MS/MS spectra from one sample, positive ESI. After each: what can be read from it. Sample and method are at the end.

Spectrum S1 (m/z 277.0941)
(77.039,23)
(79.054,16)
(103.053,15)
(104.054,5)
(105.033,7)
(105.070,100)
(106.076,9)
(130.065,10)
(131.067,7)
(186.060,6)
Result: Unassigned. Observed at 94 s.

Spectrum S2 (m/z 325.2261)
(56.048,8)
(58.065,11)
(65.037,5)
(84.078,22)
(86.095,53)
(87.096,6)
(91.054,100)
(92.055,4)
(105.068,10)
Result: C21H29N2O, seen as [M]+. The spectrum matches Denatonium, C(C)[N+](CC)(CC(=O)Nc1c(C)cccc1C)Cc1ccccc1 (MSI level 2). Observed at 120 s.
Peak formulas, by exact mass: 56.048 = C3H6N+; 58.065 = C3H8N+; 65.037 = C5H5+; 86.095 = C5H12N+; 91.054 = C7H7+ benzyl/tropylium

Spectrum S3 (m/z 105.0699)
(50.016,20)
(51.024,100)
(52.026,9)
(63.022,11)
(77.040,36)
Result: Ion formula C8H9+; adduct and structure open. (p = 1.00). Observed at 91 s.
Peak formulas, by exact mass: 51.024 = C4H3+ loss of C4H6; 63.022 = C5H3+ loss of C3H6; 77.040 = C6H5+ loss of C2H4

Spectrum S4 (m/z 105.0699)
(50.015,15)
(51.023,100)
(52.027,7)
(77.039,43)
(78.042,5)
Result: Ion formula C8H9+; adduct and structure open. (p = 1.00). Observed at 95 s.
Peak formulas, by exact mass: 51.023 = C4H3+ loss of C4H6; 77.039 = C6H5+ loss of C2H4

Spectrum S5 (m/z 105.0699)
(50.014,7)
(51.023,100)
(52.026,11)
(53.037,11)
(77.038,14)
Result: Ion formula C8H9+; adduct and structure open. (p = 1.00). Observed at 140 s.
Peak formulas, by exact mass: 51.023 = C4H3+ loss of C4H6; 53.037 = C4H5+ loss of C4H4; 77.038 = C6H5+ loss of C2H4

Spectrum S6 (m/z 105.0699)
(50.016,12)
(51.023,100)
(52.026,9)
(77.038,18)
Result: Ion formula C8H9+; adduct and structure open. (p = 1.00). Observed at 101 s.
Peak formulas, by exact mass: 51.023 = C4H3+ loss of C4H6; 77.038 = C6H5+ loss of C2H4

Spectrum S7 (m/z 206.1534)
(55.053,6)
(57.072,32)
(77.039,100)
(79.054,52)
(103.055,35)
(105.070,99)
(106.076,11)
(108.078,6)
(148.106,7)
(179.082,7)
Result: Ion formula C13H20NO+; adduct and structure open. (p = 1.00). Observed at 139 s.
Peak formulas, by exact mass: 55.053 = C4H7+ loss of C9H13NO; 77.039 = C6H5+ loss of C7H15NO; 79.054 = C6H7+ loss of C7H13NO; 103.055 = C8H7+ loss of C5H13NO; 105.070 = C8H9+ loss of C5H11NO

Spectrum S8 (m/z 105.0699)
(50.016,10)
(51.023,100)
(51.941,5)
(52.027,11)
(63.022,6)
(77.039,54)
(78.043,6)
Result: Ion formula C8H9+; adduct and structure open. (p = 1.00). Observed at 158 s.
Peak formulas, by exact mass: 51.023 = C4H3+ loss of C4H6; 63.022 = C5H3+ loss of C3H6; 77.039 = C6H5+ loss of C2H4

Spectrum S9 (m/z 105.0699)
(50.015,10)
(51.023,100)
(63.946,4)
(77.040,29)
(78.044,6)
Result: Ion formula C8H9+; adduct and structure open. (p = 1.00). Observed at 124 s.
Peak formulas, by exact mass: 51.023 = C4H3+ loss of C4H6; 77.040 = C6H5+ loss of C2H4

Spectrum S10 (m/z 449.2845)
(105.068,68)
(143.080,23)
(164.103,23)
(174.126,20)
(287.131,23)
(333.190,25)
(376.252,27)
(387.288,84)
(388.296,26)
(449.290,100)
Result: No confident match or formula. Observed at 160 s.

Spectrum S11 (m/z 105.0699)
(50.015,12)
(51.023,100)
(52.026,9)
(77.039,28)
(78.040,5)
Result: Ion formula C8H9+; adduct and structure open. (p = 1.00). Observed at 113 s.
Peak formulas, by exact mass: 51.023 = C4H3+ loss of C4H6; 77.039 = C6H5+ loss of C2H4

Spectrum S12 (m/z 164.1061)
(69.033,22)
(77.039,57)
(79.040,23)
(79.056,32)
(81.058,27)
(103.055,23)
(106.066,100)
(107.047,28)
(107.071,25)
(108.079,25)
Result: C10H14NO+; most likely C10H13NO as [M+H]+. No structure assigned. (p = 0.99). Observed at 133 s.
Peak formulas, by exact mass: 69.033 = C4H5O+ loss of C6H9N; 77.039 = C6H5+ loss of C4H9NO; 79.056 = C6H7+ loss of C4H7NO; 103.055 = C8H7+ loss of C2H7NO; 106.066 = C7H8N+ loss of C3H6O

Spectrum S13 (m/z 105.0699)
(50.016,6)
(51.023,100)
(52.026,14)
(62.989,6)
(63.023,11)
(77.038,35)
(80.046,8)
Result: Ion formula C8H9+; adduct and structure open. (p = 1.00). Observed at 91 s.
Peak formulas, by exact mass: 51.023 = C4H3+ loss of C4H6; 63.023 = C5H3+ loss of C3H6; 77.038 = C6H5+ loss of C2H4

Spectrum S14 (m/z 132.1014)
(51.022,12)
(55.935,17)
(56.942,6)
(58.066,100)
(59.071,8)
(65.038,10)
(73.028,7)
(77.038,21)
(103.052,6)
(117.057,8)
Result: Ion formula C6H14NO2+; adduct and structure open. (p = 1.00). Observed at 106 s.
Peak formulas, by exact mass: 51.022 = C4H3+ loss of C2H11NO2; 58.066 = C3H8N+ loss of C3H6O2; 65.038 = C5H5+ loss of CH9NO2; 73.028 = C3H5O2+ loss of C3H9N

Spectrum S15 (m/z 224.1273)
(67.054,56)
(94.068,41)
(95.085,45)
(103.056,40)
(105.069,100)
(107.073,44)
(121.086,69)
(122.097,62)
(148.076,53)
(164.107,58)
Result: Ion formula C12H18NO3+; adduct and structure open. (p = 0.99). Observed at 133 s.
Peak formulas, by exact mass: 67.054 = C5H7+ loss of C7H11NO3; 95.085 = C7H11+ loss of C5H7NO3; 105.069 = C8H9+ loss of C4H9NO3; 121.086 = C5H13O3+ loss of C7H5N; 122.097 = C8H12N+ loss of C4H6O3; 148.076 = C9H10NO+ loss of C3H8O2; 164.107 = C10H14NO+ loss of C2H4O2

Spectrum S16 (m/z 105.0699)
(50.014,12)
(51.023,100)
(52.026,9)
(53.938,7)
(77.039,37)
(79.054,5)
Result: Ion formula C8H9+; adduct and structure open. (p = 1.00). Observed at 106 s.
Peak formulas, by exact mass: 51.023 = C4H3+ loss of C4H6; 77.039 = C6H5+ loss of C2H4; 79.054 = C6H7+ loss of C2H2

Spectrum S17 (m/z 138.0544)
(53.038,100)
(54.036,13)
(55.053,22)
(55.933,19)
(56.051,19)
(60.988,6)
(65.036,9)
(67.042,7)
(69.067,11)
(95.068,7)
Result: Ion formula C7H8NO2+; adduct and structure open. (p = 1.00). Observed at 94 s.
Peak formulas, by exact mass: 53.038 = C4H5+ loss of C3H3NO2; 55.053 = C4H7+ loss of C3HNO2; 56.051 = C3H6N+ loss of C4H2O2

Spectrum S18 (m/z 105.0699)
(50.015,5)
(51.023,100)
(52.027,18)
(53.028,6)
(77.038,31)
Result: Ion formula C8H9+; adduct and structure open. (p = 1.00). Observed at 102 s.
Peak formulas, by exact mass: 51.023 = C4H3+ loss of C4H6; 77.038 = C6H5+ loss of C2H4

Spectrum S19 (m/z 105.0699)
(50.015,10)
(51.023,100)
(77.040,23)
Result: Ion formula C8H9+; adduct and structure open. (p = 1.00). Observed at 104 s.
Peak formulas, by exact mass: 51.023 = C4H3+ loss of C4H6; 77.040 = C6H5+ loss of C2H4

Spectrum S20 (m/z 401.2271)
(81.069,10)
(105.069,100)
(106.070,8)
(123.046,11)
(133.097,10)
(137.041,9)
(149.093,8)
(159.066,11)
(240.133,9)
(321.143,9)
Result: No annotation. Observed at 143 s.

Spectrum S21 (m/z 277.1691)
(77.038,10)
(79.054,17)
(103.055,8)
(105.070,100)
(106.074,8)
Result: Ion formula C19H21N2+; adduct and structure open. (p = 0.99). Observed at 119 s.
Peak formulas, by exact mass: 77.038 = C6H5+; 79.054 = C6H7+ loss of C13H14N2; 103.055 = C8H7+ loss of C11H14N2; 105.070 = C8H9+ loss of C11H12N2

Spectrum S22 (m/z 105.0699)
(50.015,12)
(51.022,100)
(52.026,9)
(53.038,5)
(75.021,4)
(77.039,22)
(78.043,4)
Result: Ion formula C8H9+; adduct and structure open. (p = 1.00). Observed at 99 s.
Peak formulas, by exact mass: 51.022 = C4H3+ loss of C4H6; 53.038 = C4H5+ loss of C4H4; 77.039 = C6H5+ loss of C2H4

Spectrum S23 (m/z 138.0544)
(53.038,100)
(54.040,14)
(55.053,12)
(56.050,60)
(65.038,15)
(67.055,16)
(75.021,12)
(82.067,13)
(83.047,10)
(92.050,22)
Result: Ion formula C7H8NO2+; adduct and structure open. (p = 1.00). Observed at 93 s.
Peak formulas, by exact mass: 53.038 = C4H5+ loss of C3H3NO2; 55.053 = C4H7+ loss of C3HNO2; 56.050 = C3H6N+ loss of C4H2O2; 65.038 = C5H5+ loss of C2H3NO2; 67.055 = C5H7+ loss of C2HNO2; 92.050 = C6H6N+ loss of CH2O2

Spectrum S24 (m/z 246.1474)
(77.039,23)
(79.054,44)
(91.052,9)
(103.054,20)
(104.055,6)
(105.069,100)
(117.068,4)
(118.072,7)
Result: Ion formula C15H20NO2+; adduct and structure open. (p = 1.00). Observed at 144 s.
Peak formulas, by exact mass: 77.039 = C6H5+ loss of C9H15NO2; 79.054 = C6H7+ loss of C9H13NO2; 103.054 = C8H7+ loss of C7H13NO2; 105.069 = C8H9+ loss of C7H11NO2

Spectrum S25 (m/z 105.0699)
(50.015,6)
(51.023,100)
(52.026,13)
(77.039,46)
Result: Ion formula C8H9+; adduct and structure open. (p = 1.00). Observed at 109 s.
Peak formulas, by exact mass: 51.023 = C4H3+ loss of C4H6; 77.039 = C6H5+ loss of C2H4

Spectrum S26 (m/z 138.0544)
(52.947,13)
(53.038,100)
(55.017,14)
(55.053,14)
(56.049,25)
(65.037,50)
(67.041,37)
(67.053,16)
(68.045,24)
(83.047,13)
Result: Ion formula C7H8NO2+; adduct and structure open. (p = 1.00). Observed at 94 s.
Peak formulas, by exact mass: 53.038 = C4H5+ loss of C3H3NO2; 55.017 = C3H3O+ loss of C4H5NO; 56.049 = C3H6N+ loss of C4H2O2; 67.053 = C5H7+ loss of C2HNO2

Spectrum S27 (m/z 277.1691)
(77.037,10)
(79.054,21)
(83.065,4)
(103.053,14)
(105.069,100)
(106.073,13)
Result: Not annotated. Observed at 120 s.

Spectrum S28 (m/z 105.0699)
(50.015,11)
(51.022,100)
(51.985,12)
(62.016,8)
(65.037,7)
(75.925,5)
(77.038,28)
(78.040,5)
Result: Ion formula C8H9+; adduct and structure open. (p = 1.00). Observed at 109 s.
Peak formulas, by exact mass: 51.022 = C4H3+ loss of C4H6; 77.038 = C6H5+ loss of C2H4

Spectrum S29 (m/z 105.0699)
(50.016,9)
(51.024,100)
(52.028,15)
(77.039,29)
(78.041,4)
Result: Ion formula C8H9+; adduct and structure open. (p = 1.00) Co-elutes with S27, which gives this ion as a fragment: possibly formed in the source. Observed at 123 s.
Peak formulas, by exact mass: 51.024 = C4H3+ loss of C4H6; 77.039 = C6H5+ loss of C2H4

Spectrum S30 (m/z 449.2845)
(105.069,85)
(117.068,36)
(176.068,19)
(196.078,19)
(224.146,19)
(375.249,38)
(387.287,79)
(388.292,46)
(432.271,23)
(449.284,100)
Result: No annotation. Observed at 157 s.

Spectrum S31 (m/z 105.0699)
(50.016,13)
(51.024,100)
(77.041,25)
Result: Ion formula C8H9+; adduct and structure open. (p = 1.00). Observed at 96 s.
Peak formulas, by exact mass: 51.024 = C4H3+ loss of C4H6

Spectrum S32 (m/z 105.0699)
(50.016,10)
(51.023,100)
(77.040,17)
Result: Ion formula C8H9+; adduct and structure open. (p = 1.00). Observed at 90 s.
Peak formulas, by exact mass: 51.023 = C4H3+ loss of C4H6; 77.040 = C6H5+ loss of C2H4

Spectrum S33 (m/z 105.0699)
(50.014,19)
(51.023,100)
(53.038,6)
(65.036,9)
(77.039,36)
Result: Ion formula C8H9+; adduct and structure open. (p = 1.00). Observed at 105 s.
Peak formulas, by exact mass: 51.023 = C4H3+ loss of C4H6; 53.038 = C4H5+ loss of C4H4; 77.039 = C6H5+ loss of C2H4

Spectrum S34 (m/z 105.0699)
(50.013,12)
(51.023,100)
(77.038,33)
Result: Ion formula C8H9+; adduct and structure open. (p = 1.00). Observed at 89 s.
Peak formulas, by exact mass: 51.023 = C4H3+ loss of C4H6; 77.038 = C6H5+ loss of C2H4

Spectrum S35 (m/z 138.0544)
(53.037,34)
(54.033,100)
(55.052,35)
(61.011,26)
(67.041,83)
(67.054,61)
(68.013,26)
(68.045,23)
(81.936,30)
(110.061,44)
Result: Ion formula C7H8NO2+; adduct and structure open. (p = 0.99). Observed at 87 s.
Peak formulas, by exact mass: 53.037 = C4H5+ loss of C3H3NO2; 54.033 = C3H4N+ loss of C4H4O2; 67.054 = C5H7+ loss of C2HNO2; 68.013 = C3H2NO+ loss of C4H6O; 110.061 = C6H8NO+ loss of CO

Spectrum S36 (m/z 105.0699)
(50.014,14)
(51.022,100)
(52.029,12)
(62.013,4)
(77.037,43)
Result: Ion formula C8H9+; adduct and structure open. (p = 1.00). Observed at 88 s.
Peak formulas, by exact mass: 51.022 = C4H3+ loss of C4H6; 77.037 = C6H5+ loss of C2H4

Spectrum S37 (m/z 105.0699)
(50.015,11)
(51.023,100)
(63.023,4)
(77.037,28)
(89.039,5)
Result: Ion formula C8H9+; adduct and structure open. (p = 1.00). Observed at 139 s.
Peak formulas, by exact mass: 51.023 = C4H3+ loss of C4H6; 63.023 = C5H3+ loss of C3H6; 77.037 = C6H5+ loss of C2H4; 89.039 = C7H5+ loss of CH4

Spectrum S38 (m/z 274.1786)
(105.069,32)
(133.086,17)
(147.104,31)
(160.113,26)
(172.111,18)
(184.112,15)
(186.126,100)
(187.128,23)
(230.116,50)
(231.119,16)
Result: C17H24NO2+; most likely C17H23NO2 as [M+H]+. No structure assigned. (p = 0.84). Observed at 93 s.
Peak formulas, by exact mass: 105.069 = C8H9+ loss of C9H15NO2; 160.113 = C11H14N+ loss of C6H10O2; 172.111 = C12H14N+ loss of C5H10O2; 184.112 = C13H14N+ loss of C4H10O2; 186.126 = C13H16N+ loss of C4H8O2; 230.116 = C14H16NO2+ loss of C3H8

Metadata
Species named by the depositors: Marine sponges, algae and tunicates
Study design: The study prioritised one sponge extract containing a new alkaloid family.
Method: UPLC-QTOF MS/MS, Agilent 6545
Material: marine sponge n-BuOH extract
Extract: n-BuOH partition of EtOH extract
Project: Marine Specimens Lab
